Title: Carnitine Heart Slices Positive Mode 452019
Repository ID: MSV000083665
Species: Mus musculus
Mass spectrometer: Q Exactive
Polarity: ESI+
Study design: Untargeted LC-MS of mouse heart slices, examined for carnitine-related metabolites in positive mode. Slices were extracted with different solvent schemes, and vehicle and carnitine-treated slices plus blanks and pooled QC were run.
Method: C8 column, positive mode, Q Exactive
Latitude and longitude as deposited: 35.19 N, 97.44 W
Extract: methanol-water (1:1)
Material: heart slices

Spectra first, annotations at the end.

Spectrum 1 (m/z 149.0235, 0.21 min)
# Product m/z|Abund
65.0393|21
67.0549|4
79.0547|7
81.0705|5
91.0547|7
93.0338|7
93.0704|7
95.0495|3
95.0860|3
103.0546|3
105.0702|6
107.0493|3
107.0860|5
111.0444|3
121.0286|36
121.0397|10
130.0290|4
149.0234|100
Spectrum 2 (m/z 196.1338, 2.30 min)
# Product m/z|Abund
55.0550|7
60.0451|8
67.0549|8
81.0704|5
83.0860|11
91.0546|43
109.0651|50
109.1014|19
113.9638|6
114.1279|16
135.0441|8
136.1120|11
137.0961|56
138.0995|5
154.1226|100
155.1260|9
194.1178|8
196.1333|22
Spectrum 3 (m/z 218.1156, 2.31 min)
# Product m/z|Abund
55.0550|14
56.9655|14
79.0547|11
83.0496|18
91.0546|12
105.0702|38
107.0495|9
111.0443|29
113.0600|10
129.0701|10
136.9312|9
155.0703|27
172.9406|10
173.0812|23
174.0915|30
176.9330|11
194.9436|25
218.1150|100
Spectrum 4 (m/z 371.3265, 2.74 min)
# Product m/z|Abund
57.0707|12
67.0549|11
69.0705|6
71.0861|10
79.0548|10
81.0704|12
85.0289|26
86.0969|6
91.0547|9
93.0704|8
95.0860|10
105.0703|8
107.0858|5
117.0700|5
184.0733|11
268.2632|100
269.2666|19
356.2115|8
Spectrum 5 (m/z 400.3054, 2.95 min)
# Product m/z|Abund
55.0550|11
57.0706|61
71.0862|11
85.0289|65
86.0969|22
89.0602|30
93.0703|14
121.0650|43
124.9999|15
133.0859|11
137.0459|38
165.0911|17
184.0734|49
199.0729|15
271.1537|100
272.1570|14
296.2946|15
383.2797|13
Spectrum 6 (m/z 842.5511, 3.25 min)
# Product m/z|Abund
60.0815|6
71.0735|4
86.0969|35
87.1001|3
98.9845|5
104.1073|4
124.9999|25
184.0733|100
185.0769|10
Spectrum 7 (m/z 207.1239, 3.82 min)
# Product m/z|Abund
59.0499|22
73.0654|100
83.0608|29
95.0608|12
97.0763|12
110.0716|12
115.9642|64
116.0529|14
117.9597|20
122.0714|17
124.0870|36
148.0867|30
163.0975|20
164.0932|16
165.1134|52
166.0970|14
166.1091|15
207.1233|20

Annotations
1 (149.0235): Composition C8H5O3+; not identified further. Possibly formed in the source.
Peak formulas, by exact mass: m/z 149.0234 C8H5O3+ (precursor) | m/z 121.0286 C7H5O2+ (CO lost) | m/z 93.0338 C6H5O+ (C2O2 lost) | m/z 65.0393 C5H5+ (C3O3 lost)
2 (196.1338): Composition C11H18NO2+; not identified further.
Peak formulas, by exact mass: m/z 196.1333 C11H18NO2+ (precursor) | m/z 154.1226 C9H16NO+ (C2H2O lost) | m/z 137.0961 C9H13O+ (C2H5NO lost) | m/z 136.1120 C9H14N+ (C2H4O2 lost) | m/z 114.1279 C7H16N+ (C4H2O2 lost) | m/z 109.1014 C8H13+ (C3H5NO2 lost) | m/z 109.0651 C7H9O+ (C4H9NO lost) | m/z 91.0546 C7H7+ (C4H11NO2 lost) | m/z 83.0860 C6H11+ (C5H7NO2 lost) | m/z 81.0704 C6H9+ (C5H9NO2 lost) | m/z 67.0549 C5H7+ (C6H11NO2 lost) | m/z 60.0451 C2H6NO+ (C9H12O lost) | m/z 55.0550 C4H7+ (C7H11NO2 lost)
3 (218.1156): Composition C11H17NNaO2+; not identified further. Another ion of the same compound would help confirm this.
Peak formulas, by exact mass: m/z 218.1150 C11H17NNaO2+ (precursor) | m/z 173.0812 C9H12NNaO+• | m/z 129.0701 C10H9+ (CH8NNaO2 lost) | m/z 113.0600 C6H9O2+ (C5H8NNa lost) | m/z 111.0443 C6H7O2+ (C5H10NNa lost) | m/z 107.0495 C7H7O+ (C4H10NNaO lost) | m/z 105.0702 C8H9+ (C3H8NNaO2 lost) | m/z 91.0546 C7H7+ (C4H10NNaO2 lost) | m/z 83.0496 C5H7O+ (C6H10NNaO lost) | m/z 79.0547 C6H7+ (C5H10NNaO2 lost) | m/z 55.0550 C4H7+ (C7H10NNaO2 lost)
4 (371.3265): Composition C21H43N2O3+; not identified further.
Peak formulas, by exact mass: m/z 268.2632 C17H34NO+ (C4H9NO2 lost) | m/z 117.0700 C9H9+ | m/z 107.0858 C8H11+ | m/z 105.0703 C8H9+ | m/z 95.0860 C7H11+ | m/z 93.0704 C7H9+ | m/z 91.0547 C7H7+ | m/z 86.0969 C5H12N+ | m/z 85.0289 C4H5O2+ | m/z 81.0704 C6H9+ | m/z 79.0548 C6H7+ | m/z 71.0861 C5H11+ | m/z 69.0705 C5H9+ | m/z 67.0549 C5H7+ | m/z 57.0707 C4H9+
5 (400.3054): Level 3: CAR 15:1;O | C22H41NO5 | [M+H]+. The places of the oxygens and of any double bond are not determined.
Peak formulas, by exact mass: m/z 383.2797 C22H39O5+ (NH3 lost) | m/z 296.2946 C19H38NO+ (C3H4O4 lost) | m/z 271.1537 C14H23O5+ (C8H19N lost) | m/z 184.0734 C9H12O4+• | m/z 165.0911 C10H13O2+ | m/z 137.0459 C4H9O5+ | m/z 121.0650 C8H9O+ | m/z 93.0703 C7H9+ | m/z 86.0969 C5H12N+ | m/z 85.0289 C4H5O2+ | m/z 71.0862 C5H11+ | m/z 57.0706 C4H9+ | m/z 55.0550 C4H7+
6 (842.5511): Composition C43H82NNaO11P+; not identified further. Another ion of the same compound would help confirm this.
Peak formulas, by exact mass: m/z 86.0969 C5H12N+ | m/z 60.0815 C3H10N+
7 (207.1239): Composition C10H15N4O+; not identified further. Another ion of the same compound would help confirm this.
Peak formulas, by exact mass: m/z 207.1233 C10H15N4O+ (precursor) | m/z 166.0970 C8H12N3O+ (C2H3N lost) | m/z 165.1134 C8H13N4+ (C2H2O lost) | m/z 163.0975 C8H11N4+ (C2H4O lost) | m/z 148.0867 C8H10N3+ (C2H5NO lost) | m/z 124.0870 C6H10N3+ (C4H5NO lost) | m/z 122.0714 C6H8N3+ (C4H7NO lost) | m/z 110.0716 C5H8N3+ (C5H7NO lost) | m/z 97.0763 C5H9N2+ (C5H6N2O lost) | m/z 95.0608 C5H7N2+ (C5H8N2O lost) | m/z 83.0608 C4H7N2+ (C6H8N2O lost) | m/z 73.0654 C4H9O+ (C6H6N4 lost) | m/z 59.0499 C3H7O+ (C7H8N4 lost)
